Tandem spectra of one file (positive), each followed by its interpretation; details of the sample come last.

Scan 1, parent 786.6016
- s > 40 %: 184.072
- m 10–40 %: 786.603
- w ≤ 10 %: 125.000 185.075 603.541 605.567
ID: Fragments are those of a phosphatidylcholine. Mass fits PC 36:2, C44H84NO8P, as [M+H]+. Retention time: 9.8 min.
Fragment ions: m/z 125.000 C2H6O4P+; m/z 184.072 C5H15NO4P+; m/z 786.603 C44H85NO8P+ precursor

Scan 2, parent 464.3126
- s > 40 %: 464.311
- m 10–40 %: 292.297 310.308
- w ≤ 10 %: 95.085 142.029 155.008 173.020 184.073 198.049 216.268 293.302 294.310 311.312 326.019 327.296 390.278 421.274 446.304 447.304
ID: Likely formula C23H46NO6P ([M+H]+, ion C23H47NO6P+). Class: Glycerophospholipids. Retention time: 8.8 min.
Chance of each structure for C23H46NO6P [M+H]+: CCCCCC=CCC=CCCCCCCCCNCCOP(=O)(O)OCC(O)CO (in silico), p=14%; none of these, p=86%
Fragment ions: m/z 173.020 C3H10O6P+; m/z 292.297 C20H38N+; m/z 310.308 C20H40NO+; m/z 464.311 C23H47NO6P+ precursor

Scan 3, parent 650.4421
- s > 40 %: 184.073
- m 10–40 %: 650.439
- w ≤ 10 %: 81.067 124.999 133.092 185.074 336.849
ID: The ion is C33H65NO9P+. Class: Glycerophospholipids. Retention time: 9.7 min.
Fragment ions: m/z 124.999 C2H6O4P+; m/z 184.073 C5H15NO4P+; m/z 650.439 C33H65NO9P+ precursor

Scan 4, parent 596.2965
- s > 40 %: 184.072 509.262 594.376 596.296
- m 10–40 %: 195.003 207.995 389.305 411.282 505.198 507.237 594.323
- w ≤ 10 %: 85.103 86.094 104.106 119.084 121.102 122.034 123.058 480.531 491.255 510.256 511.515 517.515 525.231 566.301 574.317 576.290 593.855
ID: The ion is C28H48NNaO9P+. Class: Glycerophospholipids. This ion alone may not settle the call. Retention time: 8.9 min.
Fragment ions: m/z 104.106 C5H14NO+; m/z 119.084 C9H11+; m/z 207.995 C3H8NNaO6P+; m/z 389.305 C25H41O3+; m/z 596.296 C28H48NNaO9P+ precursor

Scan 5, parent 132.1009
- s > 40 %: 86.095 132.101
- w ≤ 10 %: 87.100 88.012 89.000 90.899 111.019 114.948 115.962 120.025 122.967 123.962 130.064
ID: The ion is C6H14NO2+. Class: Carboxylic acids and derivatives. Possibly formed in the source. Retention time: 9.1 min.
Fragment ions: m/z 86.095 C5H12N+ (loss of CH2O2); m/z 132.101 C6H14NO2+ precursor

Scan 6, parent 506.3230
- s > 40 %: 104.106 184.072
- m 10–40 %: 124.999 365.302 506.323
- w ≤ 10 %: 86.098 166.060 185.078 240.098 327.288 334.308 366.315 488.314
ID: The ion is C25H49NO7P+. Class: Glycerophospholipids. Retention time: 8.8 min.
Fragment ions: m/z 104.106 C5H14NO+; m/z 124.999 C2H6O4P+; m/z 166.060 C5H13NO3P+; m/z 184.072 C5H15NO4P+; m/z 327.288 C20H39O3+; m/z 334.308 C22H40NO+; m/z 365.302 C23H41O3+; m/z 506.323 C25H49NO7P+ precursor

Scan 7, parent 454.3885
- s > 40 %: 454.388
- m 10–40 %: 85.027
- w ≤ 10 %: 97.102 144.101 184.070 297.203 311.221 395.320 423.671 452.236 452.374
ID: The ion is C27H52NO4+. Class: Fatty Acyls. Retention time: 9.7 min.
Fragment ions: m/z 85.027 C4H5O2+; m/z 144.101 C7H14NO2+; m/z 297.203 C17H29O4+; m/z 311.221 C18H31O4+; m/z 454.388 C27H52NO4+ precursor

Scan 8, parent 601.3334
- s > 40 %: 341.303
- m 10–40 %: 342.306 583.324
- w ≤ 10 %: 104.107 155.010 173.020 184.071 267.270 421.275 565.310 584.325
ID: [M+H]+ of LPI 18:0, C27H53O12P. Retention time: 9.5 min.
Fragment ions: m/z 155.010 C3H8O5P+; m/z 341.303 C21H41O3+; m/z 565.310 C27H50O10P+ (loss of 2 H2O); m/z 583.324 C27H52O11P+ (loss of H2O)

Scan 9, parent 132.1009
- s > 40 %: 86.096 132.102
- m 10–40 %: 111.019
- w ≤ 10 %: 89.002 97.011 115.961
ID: Likely formula C6H13NO2 ([M+H]+, ion C6H14NO2+). Class: Carboxylic acids and derivatives. Retention time: 9.0 min.
Chance of each structure for C6H13NO2 [M+H]+: Leucine, CC(C)CC(N)C(=O)O, p=35%; Isoleucine, CCC(C)C(N)C(=O)O, p=5%; none of these, p=60%
Fragment ions: m/z 86.096 C5H12N+ (loss of CH2O2); m/z 132.102 C6H14NO2+ precursor

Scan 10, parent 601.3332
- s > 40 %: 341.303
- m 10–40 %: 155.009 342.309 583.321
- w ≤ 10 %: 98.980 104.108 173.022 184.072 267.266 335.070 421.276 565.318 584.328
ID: [M+H]+ of LPI 18:0, C27H53O12P. Retention time: 9.4 min.
Fragment ions: m/z 155.009 C3H8O5P+; m/z 267.266 C18H35O+; m/z 341.303 C21H41O3+; m/z 583.321 C27H52O11P+ (loss of H2O)

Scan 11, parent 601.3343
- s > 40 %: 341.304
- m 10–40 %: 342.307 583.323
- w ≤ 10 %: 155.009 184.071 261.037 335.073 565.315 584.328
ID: [M+H]+ of LPI 18:0, C27H53O12P. Retention time: 9.5 min.
Fragment ions: m/z 155.009 C3H8O5P+; m/z 341.304 C21H41O3+; m/z 583.323 C27H52O11P+ (loss of H2O)

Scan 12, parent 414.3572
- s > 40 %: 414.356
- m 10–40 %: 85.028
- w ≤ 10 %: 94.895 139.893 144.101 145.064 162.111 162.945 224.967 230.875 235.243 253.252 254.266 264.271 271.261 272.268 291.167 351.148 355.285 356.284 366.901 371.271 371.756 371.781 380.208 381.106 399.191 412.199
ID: CAR 17:0, C24H47NO4, [M+H]+; acylcarnitine by its class-specific fragments. Retention time: 9.2 min.
Fragment ions: m/z 85.028 C4H5O2+; m/z 144.101 C7H14NO2+; m/z 162.111 C7H16NO3+; m/z 253.252 C17H33O+; m/z 271.261 C17H35O2+; m/z 414.356 C24H48NO4+ precursor

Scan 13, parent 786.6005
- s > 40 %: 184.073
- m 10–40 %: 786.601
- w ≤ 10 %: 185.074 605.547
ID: Fragments are those of a phosphatidylcholine. Mass fits PC 36:2, C44H84NO8P, as [M+H]+. Only the total of carbons and double bonds is known. Retention time: 9.6 min.
Fragment ions: m/z 184.073 C5H15NO4P+; m/z 605.547 C39H73O4+; m/z 786.601 C44H85NO8P+ precursor

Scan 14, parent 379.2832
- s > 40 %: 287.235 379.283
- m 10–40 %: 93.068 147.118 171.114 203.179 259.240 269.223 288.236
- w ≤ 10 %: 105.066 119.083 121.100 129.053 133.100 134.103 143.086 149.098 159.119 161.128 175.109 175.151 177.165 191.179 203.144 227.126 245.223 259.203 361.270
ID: The ion is C23H39O4+. Retention time: 9.8 min.
Fragment ions: m/z 93.068 C7H9+; m/z 121.100 C9H13+; m/z 129.053 C6H9O3+; m/z 133.100 C10H13+; m/z 143.086 C11H11+; m/z 171.114 C13H15+; m/z 175.109 C12H15O+; m/z 191.179 C14H23+; m/z 203.179 C15H23+; m/z 227.126 C12H19O4+; m/z 245.223 C18H29+; m/z 259.203 C18H27O+; m/z 259.240 C19H31+; m/z 269.223 C20H29+; m/z 287.235 C20H31O+ (loss of C3H8O3); m/z 361.270 C23H37O3+ (loss of H2O); m/z 379.283 C23H39O4+ precursor

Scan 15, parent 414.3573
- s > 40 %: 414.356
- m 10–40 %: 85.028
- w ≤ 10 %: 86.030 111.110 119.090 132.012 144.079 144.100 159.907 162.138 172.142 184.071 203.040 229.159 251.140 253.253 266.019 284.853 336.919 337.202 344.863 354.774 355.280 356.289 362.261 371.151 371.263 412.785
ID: CAR 17:0, C24H47NO4, [M+H]+; acylcarnitine by its class-specific fragments. Retention time: 9.1 min.
Fragment ions: m/z 85.028 C4H5O2+; m/z 144.079 C10H10N+; m/z 144.100 C7H14NO2+; m/z 355.280 C21H39O4+ (loss of C3H9N); m/z 414.356 C24H48NO4+ precursor

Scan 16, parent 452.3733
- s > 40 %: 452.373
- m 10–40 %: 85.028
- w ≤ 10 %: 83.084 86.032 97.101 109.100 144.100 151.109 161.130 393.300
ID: Lipid: CAR 20:2 (C27H49NO4, [M+H]+). The chain is known only by its carbons and double bonds. Retention time: 9.2 min.
Fragment ions: m/z 83.084 C6H11+; m/z 85.028 C4H5O2+; m/z 97.101 C7H13+; m/z 109.100 C8H13+; m/z 144.100 C7H14NO2+; m/z 452.373 C27H50NO4+ precursor

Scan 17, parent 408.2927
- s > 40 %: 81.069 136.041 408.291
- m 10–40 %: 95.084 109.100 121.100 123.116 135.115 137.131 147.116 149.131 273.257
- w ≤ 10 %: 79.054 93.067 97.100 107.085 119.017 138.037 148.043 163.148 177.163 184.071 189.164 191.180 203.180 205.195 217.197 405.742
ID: Likely formula C24H41NO2S ([M+H]+, ion C24H42NO2S+). Class: Prenol lipids. Retention time: 8.9 min.
Chance of each structure for C24H41NO2S [M+H]+: COC(=O)C(N)CSCC=C(C)CCC=C(C)CCC=C(C)CCC=C(C)C, p=33%; COC(=O)C(CS)NCC=C(C)CCC=C(C)CCC=C(C)CCC=C(C)C, p=5%; COC(=O)C(N)CSC(C=C(C)CCC=C(C)C)CC=C(C)CCC=C(C)C, p=3%; none of these, p=59%
Fragment ions: m/z 79.054 C6H7+; m/z 81.069 C6H9+; m/z 95.084 C7H11+; m/z 97.100 C7H13+; m/z 107.085 C8H11+; m/z 109.100 C8H13+; m/z 121.100 C9H13+; m/z 123.116 C9H15+; m/z 135.115 C10H15+; m/z 136.041 C4H10NO2S+; m/z 137.131 C10H17+; m/z 138.037 C7H8NS+; m/z 147.116 C11H15+; m/z 148.043 C5H10NO2S+; m/z 149.131 C11H17+; m/z 163.148 C12H19+; m/z 177.163 C13H21+; m/z 189.164 C11H25S+; m/z 203.180 C12H27S+; m/z 205.195 C15H25+; m/z 217.197 C13H29S+; m/z 408.291 C24H42NO2S+ precursor

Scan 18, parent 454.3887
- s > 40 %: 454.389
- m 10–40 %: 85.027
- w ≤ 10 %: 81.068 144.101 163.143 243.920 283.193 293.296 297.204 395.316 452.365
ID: CAR 20:1, C27H51NO4, [M+H]+; acylcarnitine by its class-specific fragments. Retention time: 9.7 min.
Fragment ions: m/z 85.027 C4H5O2+; m/z 144.101 C7H14NO2+; m/z 297.204 C17H29O4+; m/z 454.389 C27H52NO4+ precursor

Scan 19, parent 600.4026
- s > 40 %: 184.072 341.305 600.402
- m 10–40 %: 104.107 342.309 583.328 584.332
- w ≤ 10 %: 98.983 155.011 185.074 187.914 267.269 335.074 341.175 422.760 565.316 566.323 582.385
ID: Lipid: LPC 24:4 (C32H58NO7P, [M+H]+). Retention time: 9.4 min.
Fragment ions: m/z 104.107 C5H14NO+; m/z 184.072 C5H15NO4P+; m/z 582.385 C32H57NO6P+ (loss of H2O); m/z 600.402 C32H59NO7P+ precursor

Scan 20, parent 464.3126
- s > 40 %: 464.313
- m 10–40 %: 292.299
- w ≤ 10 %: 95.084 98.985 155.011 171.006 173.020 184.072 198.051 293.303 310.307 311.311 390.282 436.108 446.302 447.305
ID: Tentative: LPE O-18:2 (C23H46NO6P, [M+H]+). Belongs to ether lysophosphatidylethanolamine. Retention time: 8.8 min.
Fragment ions: m/z 173.020 C3H10O6P+; m/z 198.051 C5H13NO5P+; m/z 292.299 C20H38N+; m/z 310.307 C20H40NO+; m/z 446.302 C23H45NO5P+ (loss of H2O); m/z 464.313 C23H47NO6P+ precursor

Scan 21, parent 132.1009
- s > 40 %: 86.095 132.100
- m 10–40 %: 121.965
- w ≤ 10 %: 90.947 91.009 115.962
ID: Likely formula C6H13NO2 ([M+H]+, ion C6H14NO2+). Class: Carboxylic acids and derivatives. Retention time: 9.4 min.
Chance of each structure for C6H13NO2 [M+H]+: Isoleucine, CCC(C)C(N)C(=O)O, p=27%; Leucine, CC(C)CC(N)C(=O)O, p=4%; none of these, p=69%
Fragment ions: m/z 86.095 C5H12N+ (loss of CH2O2); m/z 132.100 C6H14NO2+ precursor

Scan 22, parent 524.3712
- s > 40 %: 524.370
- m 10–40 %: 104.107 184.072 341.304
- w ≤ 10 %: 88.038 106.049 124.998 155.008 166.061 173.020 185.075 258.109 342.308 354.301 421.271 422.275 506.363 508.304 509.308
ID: Fragments are those of a lysophosphatidylcholine. Mass fits LPC 18:0, C26H54NO7P, as [M+H]+. Retention time: 9.3 min.
Fragment ions: m/z 88.038 C3H6NO2+; m/z 104.107 C5H14NO+; m/z 106.049 C3H8NO3+; m/z 124.998 C2H6O4P+; m/z 173.020 C3H10O6P+; m/z 184.072 C5H15NO4P+; m/z 341.304 C21H41O3+; m/z 524.370 C26H55NO7P+ precursor

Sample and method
Organism: Mus musculus
Mass spectrometer: Bruker impact HD (Q-TOF)
Study design: Untargeted metabolomics of maternal and fetal samples from mice at embryonic day 15.5 in a maternal immune stimulation (MIA) pregnancy model.
Time: embryonic day 15.5
Title: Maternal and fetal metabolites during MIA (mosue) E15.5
